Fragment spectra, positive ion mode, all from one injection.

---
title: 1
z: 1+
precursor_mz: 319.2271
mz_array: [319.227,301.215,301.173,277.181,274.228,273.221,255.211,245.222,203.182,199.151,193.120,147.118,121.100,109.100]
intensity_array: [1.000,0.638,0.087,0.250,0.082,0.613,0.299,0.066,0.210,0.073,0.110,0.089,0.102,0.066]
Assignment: Composition C20H31O3+; not identified further. Class: Prenol lipids. (p = 1.00). Retention time: 4.3 min.
Assigned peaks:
- m/z 109.100 C8H13+
- m/z 121.100 C9H13+
- m/z 147.118 C11H15+
- m/z 193.120 C12H17O2+
- m/z 255.211 C19H27+ (CH2O2 + H2O lost)
- m/z 273.221 C19H29O+ (CH2O2 lost)
- m/z 277.181 C17H25O3+ (C3H6 lost)
- m/z 301.215 C20H29O2+ (H2O lost)
- m/z 319.227 precursor

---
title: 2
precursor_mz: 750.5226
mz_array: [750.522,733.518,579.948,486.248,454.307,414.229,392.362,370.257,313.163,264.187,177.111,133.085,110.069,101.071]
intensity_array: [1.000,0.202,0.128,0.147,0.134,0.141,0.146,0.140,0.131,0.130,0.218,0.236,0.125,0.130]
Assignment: Unknown. Retention time: 4.3 min.

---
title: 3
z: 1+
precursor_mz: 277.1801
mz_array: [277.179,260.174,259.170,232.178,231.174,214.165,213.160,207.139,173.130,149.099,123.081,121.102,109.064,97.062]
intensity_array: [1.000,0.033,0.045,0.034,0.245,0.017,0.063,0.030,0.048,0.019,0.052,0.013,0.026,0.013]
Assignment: Ion C17H25O3+, likely [M+H]+ of C17H24O3; structure open. (p = 0.95). Retention time: 4.3 min.
Assigned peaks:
- m/z 109.064 C7H9O+
- m/z 121.102 C9H13+
- m/z 123.081 C8H11O+
- m/z 207.139 C13H19O2+ (C4H6O lost)
- m/z 231.174 C16H23O+ (CH2O2 lost)
- m/z 259.170 C17H23O2+ (H2O lost)
- m/z 277.179 precursor
Structure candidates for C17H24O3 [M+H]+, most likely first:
- 13-Keto-8(14)-Podocarpen-18-oic acid, CC1(C(=O)O)CCCC2(C)C3CCC(=O)C=C3CCC12 (31%)
- CC(C)=C1CC(C)(C(=O)O)C23CCCC12CC(=O)CC3 (7%)
- CC1(C(=O)O)CCC2C(CCC3=CC(=O)CCC32C)C1 (3%)
- something else (59%)

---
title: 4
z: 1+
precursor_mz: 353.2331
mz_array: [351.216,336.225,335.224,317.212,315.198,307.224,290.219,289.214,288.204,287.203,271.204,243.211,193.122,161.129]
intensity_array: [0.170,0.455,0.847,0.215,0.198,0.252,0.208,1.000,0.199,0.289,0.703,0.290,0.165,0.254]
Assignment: Composition C20H33O5+; not identified further. (p = 0.99). Retention time: 4.5 min.
Assigned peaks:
- m/z 193.122 C12H17O2+
- m/z 243.211 C18H27+
- m/z 271.204 C19H27O+ (CH6O4 lost)
- m/z 287.203 C19H27O2+ (CH6O3 lost)
- m/z 289.214 C19H29O2+ (CH2O2 + H2O lost)
- m/z 307.224 C19H31O3+ (CH2O2 lost)
- m/z 317.212 C20H29O3+ (2 H2O lost)
- m/z 335.224 C20H31O4+ (H2O lost)

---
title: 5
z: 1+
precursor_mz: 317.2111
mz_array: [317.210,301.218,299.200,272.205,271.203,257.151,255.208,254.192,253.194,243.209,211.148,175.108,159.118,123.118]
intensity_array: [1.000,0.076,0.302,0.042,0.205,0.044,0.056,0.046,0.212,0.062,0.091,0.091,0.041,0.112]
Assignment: Composition C20H29O3+; not identified further. (p = 0.99). Retention time: 4.5 min.
Assigned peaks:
- m/z 123.118 C9H15+
- m/z 159.118 C12H15+
- m/z 211.148 C16H19+
- m/z 243.209 C18H27+ (C2H2O3 lost)
- m/z 253.194 C19H25+ (CH2O2 + H2O lost)
- m/z 255.208 C19H27+ (CH2O3 lost)
- m/z 257.151 C17H21O2+ (C3H8O lost)
- m/z 271.203 C19H27O+ (CH2O2 lost)
- m/z 299.200 C20H27O2+ (H2O lost)
- m/z 317.210 precursor

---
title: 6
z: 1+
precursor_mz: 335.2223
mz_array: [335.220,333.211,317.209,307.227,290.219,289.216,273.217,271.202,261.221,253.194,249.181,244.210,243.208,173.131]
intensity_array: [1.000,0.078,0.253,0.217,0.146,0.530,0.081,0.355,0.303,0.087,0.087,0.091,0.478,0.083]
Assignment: Composition C20H31O4+; not identified further. (p = 0.99). Retention time: 4.5 min.
Assigned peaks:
- m/z 173.131 C13H17+
- m/z 243.208 C18H27+ (C2H4O4 lost)
- m/z 253.194 C19H25+ (CH6O4 lost)
- m/z 261.221 C18H29O+ (C2H2O3 lost)
- m/z 271.202 C19H27O+ (CH2O2 + H2O lost)
- m/z 289.216 C19H29O2+ (CH2O2 lost)
- m/z 307.227 C19H31O3+ (CO lost)
- m/z 317.209 C20H29O3+ (H2O lost)
- m/z 335.220 precursor

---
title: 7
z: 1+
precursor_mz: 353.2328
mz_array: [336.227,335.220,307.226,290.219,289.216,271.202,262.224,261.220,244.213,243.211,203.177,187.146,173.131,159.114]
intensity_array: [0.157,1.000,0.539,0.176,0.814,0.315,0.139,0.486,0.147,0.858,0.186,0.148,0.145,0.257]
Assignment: Composition C20H33O5+; not identified further. (p = 1.00). Retention time: 4.5 min.
Assigned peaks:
- m/z 173.131 C13H17+
- m/z 203.177 C15H23+
- m/z 243.211 C18H27+
- m/z 261.220 C18H29O+ (C2H4O4 lost)
- m/z 271.202 C19H27O+ (CH6O4 lost)
- m/z 289.216 C19H29O2+ (CH2O2 + H2O lost)
- m/z 307.226 C19H31O3+ (CH2O2 lost)
- m/z 335.220 C20H31O4+ (H2O lost)

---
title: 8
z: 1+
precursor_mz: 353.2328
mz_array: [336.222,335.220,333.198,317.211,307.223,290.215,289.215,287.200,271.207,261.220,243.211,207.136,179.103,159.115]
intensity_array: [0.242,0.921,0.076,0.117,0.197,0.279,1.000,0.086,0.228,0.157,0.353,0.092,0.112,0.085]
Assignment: Composition C20H33O5+; not identified further. (p = 1.00). Retention time: 4.5 min.
Assigned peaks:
- m/z 159.115 C12H15+
- m/z 207.136 C13H19O2+
- m/z 243.211 C18H27+
- m/z 261.220 C18H29O+ (C2H4O4 lost)
- m/z 271.207 C19H27O+ (CH6O4 lost)
- m/z 287.200 C19H27O2+ (CH6O3 lost)
- m/z 289.215 C19H29O2+ (CH2O2 + H2O lost)
- m/z 307.223 C19H31O3+ (CH2O2 lost)
- m/z 317.211 C20H29O3+ (2 H2O lost)
- m/z 335.220 C20H31O4+ (H2O lost)

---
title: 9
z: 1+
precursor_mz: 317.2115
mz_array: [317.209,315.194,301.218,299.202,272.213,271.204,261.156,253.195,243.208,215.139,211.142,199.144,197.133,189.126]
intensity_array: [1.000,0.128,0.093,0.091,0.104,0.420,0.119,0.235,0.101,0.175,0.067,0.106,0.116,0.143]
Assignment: Ion C20H29O3+, likely [M+H]+ of C20H28O3; structure open. (p = 0.97). Retention time: 4.6 min.
Assigned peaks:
- m/z 189.126 C13H17O+
- m/z 197.133 C15H17+
- m/z 243.208 C18H27+ (C2H2O3 lost)
- m/z 253.195 C19H25+ (CH2O2 + H2O lost)
- m/z 271.204 C19H27O+ (CH2O2 lost)
- m/z 299.202 C20H27O2+ (H2O lost)
- m/z 317.209 precursor
Structure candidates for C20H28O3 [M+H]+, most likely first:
- 7-oxo-13-epi-pimara-8,15-dien-18-oic acid, C=CC1(C)CCC2=C(C1)C(=O)CC1C(C)(C(=O)O)CCCC21C (17%)
- C=CC1(C)CCC2=C(CCC3C(C)(C(=O)O)CCCC23C)C1=O (13%)
- C=CC1(C)CC2CCC3C(C)(C(=O)O)CCCC3(C)C2=CC1=O (8%)
- something else (62%)

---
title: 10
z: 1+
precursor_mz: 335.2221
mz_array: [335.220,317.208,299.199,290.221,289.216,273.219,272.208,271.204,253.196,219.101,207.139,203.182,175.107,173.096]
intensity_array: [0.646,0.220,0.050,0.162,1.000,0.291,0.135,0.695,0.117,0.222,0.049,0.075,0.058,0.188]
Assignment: Ion C20H31O4+, likely [M+H]+ of C20H30O4; structure open. (p = 0.79). Retention time: 4.7 min.
Assigned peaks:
- m/z 173.096 C12H13O+
- m/z 207.139 C13H19O2+
- m/z 219.101 C13H15O3+
- m/z 253.196 C19H25+ (CH6O4 lost)
- m/z 271.204 C19H27O+ (CH2O2 + H2O lost)
- m/z 273.219 C19H29O+ (CH2O3 lost)
- m/z 289.216 C19H29O2+ (CH2O2 lost)
- m/z 299.199 C20H27O2+ (2 H2O lost)
- m/z 317.208 C20H29O3+ (H2O lost)
- m/z 335.220 precursor

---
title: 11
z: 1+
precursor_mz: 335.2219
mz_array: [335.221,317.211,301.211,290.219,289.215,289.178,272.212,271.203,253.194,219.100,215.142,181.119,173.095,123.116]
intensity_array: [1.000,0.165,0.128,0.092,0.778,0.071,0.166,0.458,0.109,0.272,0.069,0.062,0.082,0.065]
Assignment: Ion C20H31O4+, likely [M+H]+ of C20H30O4; structure open. (p = 0.81). Retention time: 4.7 min.
Assigned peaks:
- m/z 123.116 C9H15+
- m/z 173.095 C12H13O+
- m/z 215.142 C15H19O+
- m/z 219.100 C13H15O3+
- m/z 253.194 C19H25+ (CH6O4 lost)
- m/z 271.203 C19H27O+ (CH2O2 + H2O lost)
- m/z 289.178 C18H25O3+ (C2H6O lost)
- m/z 289.215 C19H29O2+ (CH2O2 lost)
- m/z 317.211 C20H29O3+ (H2O lost)
- m/z 335.221 precursor

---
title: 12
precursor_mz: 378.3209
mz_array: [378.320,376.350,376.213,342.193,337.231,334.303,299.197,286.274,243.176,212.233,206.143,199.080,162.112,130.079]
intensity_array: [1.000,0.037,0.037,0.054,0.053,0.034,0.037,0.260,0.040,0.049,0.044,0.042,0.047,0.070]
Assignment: Unknown. Retention time: 4.8 min.

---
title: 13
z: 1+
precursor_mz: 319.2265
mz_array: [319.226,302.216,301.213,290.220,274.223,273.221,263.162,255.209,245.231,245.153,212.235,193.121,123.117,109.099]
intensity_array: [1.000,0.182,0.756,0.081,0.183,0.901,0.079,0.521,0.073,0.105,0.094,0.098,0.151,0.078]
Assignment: Composition C20H31O3+; not identified further. Class: Prenol lipids. (p = 1.00). Retention time: 4.8 min.
Assigned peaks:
- m/z 123.117 C9H15+
- m/z 193.121 C12H17O2+
- m/z 245.153 C16H21O2+ (C4H10O lost)
- m/z 255.209 C19H27+ (CH2O2 + H2O lost)
- m/z 263.162 C16H23O3+ (C4H8 lost)
- m/z 273.221 C19H29O+ (CH2O2 lost)
- m/z 301.213 C20H29O2+ (H2O lost)
- m/z 319.226 precursor

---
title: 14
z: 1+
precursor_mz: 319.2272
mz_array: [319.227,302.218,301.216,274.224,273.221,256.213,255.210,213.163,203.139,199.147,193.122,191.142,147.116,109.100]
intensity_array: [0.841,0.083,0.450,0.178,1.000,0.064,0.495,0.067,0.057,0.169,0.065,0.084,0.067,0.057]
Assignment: Composition C20H31O3+; not identified further. Class: Prenol lipids. (p = 1.00). Retention time: 4.8 min.
Assigned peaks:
- m/z 109.100 C8H13+
- m/z 147.116 C11H15+
- m/z 191.142 C13H19O+
- m/z 193.122 C12H17O2+
- m/z 199.147 C15H19+
- m/z 213.163 C16H21+
- m/z 255.210 C19H27+ (CH2O2 + H2O lost)
- m/z 273.221 C19H29O+ (CH2O2 lost)
- m/z 301.216 C20H29O2+ (H2O lost)
- m/z 319.227 precursor

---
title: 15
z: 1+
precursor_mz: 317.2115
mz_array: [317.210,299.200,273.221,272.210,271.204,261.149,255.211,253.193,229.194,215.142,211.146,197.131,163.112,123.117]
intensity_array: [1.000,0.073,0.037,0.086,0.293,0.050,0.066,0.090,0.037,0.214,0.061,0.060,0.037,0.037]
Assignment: Composition C20H29O3+; not identified further. Class: Prenol lipids. (p = 1.00). Retention time: 4.9 min.
Assigned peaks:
- m/z 123.117 C9H15+
- m/z 163.112 C11H15O+
- m/z 197.131 C15H17+
- m/z 211.146 C16H19+
- m/z 215.142 C15H19O+
- m/z 229.194 C17H25+ (C3H4O3 lost)
- m/z 253.193 C19H25+ (CH2O2 + H2O lost)
- m/z 255.211 C19H27+ (CH2O3 lost)
- m/z 261.149 C16H21O3+ (C4H8 lost)
- m/z 271.204 C19H27O+ (CH2O2 lost)
- m/z 273.221 C19H29O+ (CO2 lost)
- m/z 299.200 C20H27O2+ (H2O lost)
- m/z 317.210 precursor

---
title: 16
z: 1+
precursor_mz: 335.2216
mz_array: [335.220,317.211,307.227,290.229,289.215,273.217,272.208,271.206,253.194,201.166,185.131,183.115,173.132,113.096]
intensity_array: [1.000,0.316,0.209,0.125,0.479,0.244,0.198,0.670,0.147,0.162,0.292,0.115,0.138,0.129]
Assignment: Composition C20H31O4+; not identified further. (p = 1.00). Retention time: 4.9 min.
Assigned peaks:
- m/z 113.096 C7H13O+
- m/z 173.132 C13H17+
- m/z 183.115 C14H15+
- m/z 185.131 C14H17+
- m/z 201.166 C15H21+
- m/z 253.194 C19H25+ (CH6O4 lost)
- m/z 271.206 C19H27O+ (CH2O2 + H2O lost)
- m/z 289.215 C19H29O2+ (CH2O2 lost)
- m/z 307.227 C19H31O3+ (CO lost)
- m/z 317.211 C20H29O3+ (H2O lost)
- m/z 335.220 precursor

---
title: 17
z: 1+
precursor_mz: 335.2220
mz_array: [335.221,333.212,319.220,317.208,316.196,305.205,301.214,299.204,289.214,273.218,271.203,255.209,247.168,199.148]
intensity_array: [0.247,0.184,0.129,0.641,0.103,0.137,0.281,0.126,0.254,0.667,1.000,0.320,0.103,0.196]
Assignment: Composition C20H31O4+; not identified further. (p = 0.99). Retention time: 5.0 min.
Assigned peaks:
- m/z 199.148 C15H19+
- m/z 247.168 C16H23O2+ (C4H8O2 lost)
- m/z 255.209 C19H27+ (CH4O4 lost)
- m/z 271.203 C19H27O+ (CH2O2 + H2O lost)
- m/z 273.218 C19H29O+ (CH2O3 lost)
- m/z 289.214 C19H29O2+ (CH2O2 lost)
- m/z 317.208 C20H29O3+ (H2O lost)
- m/z 335.221 precursor

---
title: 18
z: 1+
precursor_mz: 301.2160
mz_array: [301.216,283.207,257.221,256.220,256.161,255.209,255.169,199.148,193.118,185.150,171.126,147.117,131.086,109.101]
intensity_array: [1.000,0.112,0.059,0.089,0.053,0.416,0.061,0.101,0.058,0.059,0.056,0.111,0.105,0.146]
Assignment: Composition C20H29O2+; not identified further. (p = 1.00). Retention time: 5.0 min.
Assigned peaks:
- m/z 109.101 C8H13+
- m/z 131.086 C10H11+
- m/z 147.117 C11H15+
- m/z 199.148 C15H19+
- m/z 255.209 C19H27+ (CH2O2 lost)
- m/z 283.207 C20H27O+ (H2O lost)
- m/z 301.216 precursor

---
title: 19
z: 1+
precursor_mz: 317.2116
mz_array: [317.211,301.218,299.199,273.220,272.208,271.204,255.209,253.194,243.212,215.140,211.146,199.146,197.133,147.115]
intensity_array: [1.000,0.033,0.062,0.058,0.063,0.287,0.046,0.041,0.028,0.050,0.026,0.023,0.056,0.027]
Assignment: Composition C20H29O3+; not identified further. Class: Prenol lipids. (p = 1.00). Retention time: 5.0 min.
Assigned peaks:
- m/z 147.115 C11H15+
- m/z 197.133 C15H17+
- m/z 199.146 C15H19+
- m/z 211.146 C16H19+
- m/z 215.140 C15H19O+
- m/z 243.212 C18H27+ (C2H2O3 lost)
- m/z 253.194 C19H25+ (CH2O2 + H2O lost)
- m/z 255.209 C19H27+ (CH2O3 lost)
- m/z 271.204 C19H27O+ (CH2O2 lost)
- m/z 273.220 C19H29O+ (CO2 lost)
- m/z 299.199 C20H27O2+ (H2O lost)
- m/z 317.211 precursor

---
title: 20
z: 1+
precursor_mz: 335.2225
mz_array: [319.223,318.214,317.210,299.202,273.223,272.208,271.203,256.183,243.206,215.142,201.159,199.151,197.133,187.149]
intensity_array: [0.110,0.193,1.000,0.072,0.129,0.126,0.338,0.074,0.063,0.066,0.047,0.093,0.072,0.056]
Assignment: Composition C20H31O4+; not identified further. (p = 0.99). Retention time: 5.0 min.
Assigned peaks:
- m/z 187.149 C14H19+
- m/z 215.142 C15H19O+
- m/z 271.203 C19H27O+ (CH2O2 + H2O lost)
- m/z 273.223 C19H29O+ (CH2O3 lost)
- m/z 299.202 C20H27O2+ (2 H2O lost)
- m/z 317.210 C20H29O3+ (H2O lost)

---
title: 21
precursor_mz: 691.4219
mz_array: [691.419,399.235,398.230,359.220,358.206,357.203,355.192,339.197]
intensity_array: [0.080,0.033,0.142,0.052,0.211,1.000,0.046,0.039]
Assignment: No annotation. Retention time: 5.0 min.

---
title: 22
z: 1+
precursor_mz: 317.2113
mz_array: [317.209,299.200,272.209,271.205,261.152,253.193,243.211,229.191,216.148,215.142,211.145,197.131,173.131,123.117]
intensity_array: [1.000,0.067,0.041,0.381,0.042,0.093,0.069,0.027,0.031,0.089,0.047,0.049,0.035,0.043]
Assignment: Composition C20H29O3+; not identified further. Class: Prenol lipids. (p = 1.00). Retention time: 5.1 min.
Assigned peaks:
- m/z 123.117 C9H15+
- m/z 173.131 C13H17+
- m/z 197.131 C15H17+
- m/z 211.145 C16H19+
- m/z 215.142 C15H19O+
- m/z 243.211 C18H27+ (C2H2O3 lost)
- m/z 253.193 C19H25+ (CH2O2 + H2O lost)
- m/z 271.205 C19H27O+ (CH2O2 lost)
- m/z 299.200 C20H27O2+ (H2O lost)
- m/z 317.209 precursor

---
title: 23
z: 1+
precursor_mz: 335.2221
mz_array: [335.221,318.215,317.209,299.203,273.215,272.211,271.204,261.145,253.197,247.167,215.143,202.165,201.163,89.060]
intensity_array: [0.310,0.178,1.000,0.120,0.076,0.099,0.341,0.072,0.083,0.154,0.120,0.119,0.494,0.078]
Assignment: Composition C20H31O4+; not identified further. (p = 0.99). Retention time: 5.1 min.
Assigned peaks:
- m/z 201.163 C15H21+
- m/z 215.143 C15H19O+
- m/z 247.167 C16H23O2+ (C4H8O2 lost)
- m/z 253.197 C19H25+ (CH6O4 lost)
- m/z 271.204 C19H27O+ (CH2O2 + H2O lost)
- m/z 299.203 C20H27O2+ (2 H2O lost)
- m/z 317.209 C20H29O3+ (H2O lost)
- m/z 335.221 precursor

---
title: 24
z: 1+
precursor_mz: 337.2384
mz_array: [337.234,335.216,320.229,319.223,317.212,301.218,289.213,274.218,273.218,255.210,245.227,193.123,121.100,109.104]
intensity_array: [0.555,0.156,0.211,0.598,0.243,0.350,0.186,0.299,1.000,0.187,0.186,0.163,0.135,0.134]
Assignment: Ion C20H33O4+, likely [M+H]+ of C20H32O4; structure open. (p = 0.93). Retention time: 5.2 min.
Assigned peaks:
- m/z 121.100 C9H13+
- m/z 193.123 C12H17O2+
- m/z 245.227 C18H29+ (C2H4O4 lost)
- m/z 255.210 C19H27+ (CH6O4 lost)
- m/z 273.218 C19H29O+ (CH2O2 + H2O lost)
- m/z 289.213 C19H29O2+ (CH4O2 lost)
- m/z 301.218 C20H29O2+ (2 H2O lost)
- m/z 319.223 C20H31O3+ (H2O lost)
- m/z 337.234 precursor

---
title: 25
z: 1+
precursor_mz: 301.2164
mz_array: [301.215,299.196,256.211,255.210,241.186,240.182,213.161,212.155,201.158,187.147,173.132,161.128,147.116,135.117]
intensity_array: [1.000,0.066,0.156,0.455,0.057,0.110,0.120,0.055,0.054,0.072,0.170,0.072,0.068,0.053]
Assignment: Composition C20H29O2+; not identified further. (p = 0.96). Retention time: 5.2 min.
Assigned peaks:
- m/z 135.117 C10H15+
- m/z 147.116 C11H15+
- m/z 173.132 C13H17+
- m/z 187.147 C14H19+
- m/z 213.161 C16H21+ (C4H8O2 lost)
- m/z 255.210 C19H27+ (CH2O2 lost)
- m/z 301.215 precursor

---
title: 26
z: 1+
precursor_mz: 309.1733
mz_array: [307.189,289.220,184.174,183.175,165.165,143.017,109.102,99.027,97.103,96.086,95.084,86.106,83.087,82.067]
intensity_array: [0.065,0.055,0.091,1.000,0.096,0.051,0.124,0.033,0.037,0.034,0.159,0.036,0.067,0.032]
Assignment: Ion C14H29O5S+, likely [M+H]+ of C14H28O5S; structure open. (p = 0.93). Retention time: 5.2 min.
Assigned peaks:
- m/z 83.087 C6H11+
- m/z 95.084 C7H11+
- m/z 109.102 C8H13+
- m/z 143.017 C6H7O2S+
- m/z 165.165 C12H21+
- m/z 183.175 C12H23O+
Structure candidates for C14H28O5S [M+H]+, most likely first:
- 2-dodecanoyloxyethanesulfonic acid, CCCCCCCCCCCC(=O)OCCS(=O)(=O)O (43%)
- something else (57%)

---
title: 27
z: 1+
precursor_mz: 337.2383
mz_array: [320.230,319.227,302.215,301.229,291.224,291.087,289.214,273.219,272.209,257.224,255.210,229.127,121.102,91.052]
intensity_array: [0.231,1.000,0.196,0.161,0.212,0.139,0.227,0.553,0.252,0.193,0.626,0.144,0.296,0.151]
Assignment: Composition C20H33O4+; not identified further. (p = 0.94). Retention time: 5.3 min.
Assigned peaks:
- m/z 91.052 C7H7+
- m/z 121.102 C9H13+
- m/z 255.210 C19H27+ (CH6O4 lost)
- m/z 257.224 C19H29+ (CH4O4 lost)
- m/z 273.219 C19H29O+ (CH2O2 + H2O lost)
- m/z 289.214 C19H29O2+ (CH4O2 lost)
- m/z 319.227 C20H31O3+ (H2O lost)

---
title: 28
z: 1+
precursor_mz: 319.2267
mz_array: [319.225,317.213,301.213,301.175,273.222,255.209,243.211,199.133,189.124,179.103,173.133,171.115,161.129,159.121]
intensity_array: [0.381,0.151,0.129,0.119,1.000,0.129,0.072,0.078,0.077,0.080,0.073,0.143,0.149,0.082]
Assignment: Composition C20H31O3+; not identified further. (p = 1.00). Retention time: 5.3 min.
Assigned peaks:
- m/z 171.115 C13H15+
- m/z 173.133 C13H17+
- m/z 199.133 C11H19O3+
- m/z 243.211 C18H27+ (C2H4O3 lost)
- m/z 255.209 C19H27+ (CH2O2 + H2O lost)
- m/z 273.222 C19H29O+ (CH2O2 lost)
- m/z 301.213 C20H29O2+ (H2O lost)
- m/z 319.225 precursor

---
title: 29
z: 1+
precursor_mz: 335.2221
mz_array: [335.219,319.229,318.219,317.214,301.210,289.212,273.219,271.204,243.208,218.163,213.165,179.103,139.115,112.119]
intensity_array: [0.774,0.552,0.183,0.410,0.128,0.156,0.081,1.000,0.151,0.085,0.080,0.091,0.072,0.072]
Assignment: Composition C20H31O4+; not identified further. (p = 0.99). Retention time: 5.4 min.
Assigned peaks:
- m/z 213.165 C16H21+
- m/z 243.208 C18H27+ (C2H4O4 lost)
- m/z 271.204 C19H27O+ (CH2O2 + H2O lost)
- m/z 273.219 C19H29O+ (CH2O3 lost)
- m/z 317.214 C20H29O3+ (H2O lost)
- m/z 335.219 precursor

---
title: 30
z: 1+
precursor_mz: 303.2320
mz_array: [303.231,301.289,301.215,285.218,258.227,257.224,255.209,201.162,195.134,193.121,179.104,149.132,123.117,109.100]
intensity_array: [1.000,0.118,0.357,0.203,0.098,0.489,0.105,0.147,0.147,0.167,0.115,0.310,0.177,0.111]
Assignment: Composition C20H31O2+; not identified further. Class: Prenol lipids. (p = 1.00). Retention time: 5.4 min.
Assigned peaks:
- m/z 109.100 C8H13+
- m/z 123.117 C9H15+
- m/z 149.132 C11H17+
- m/z 179.104 C11H15O2+
- m/z 193.121 C12H17O2+
- m/z 201.162 C15H21+
- m/z 255.209 C19H27+ (CH4O2 lost)
- m/z 257.224 C19H29+ (CH2O2 lost)
- m/z 285.218 C20H29O+ (H2O lost)
- m/z 303.231 precursor

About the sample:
Organism or sample type: Homo sapiens
MS platform: maXis
Preparation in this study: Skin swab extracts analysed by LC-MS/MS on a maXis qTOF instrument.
This injection: material: skin swab extract
Data set: skin swabs
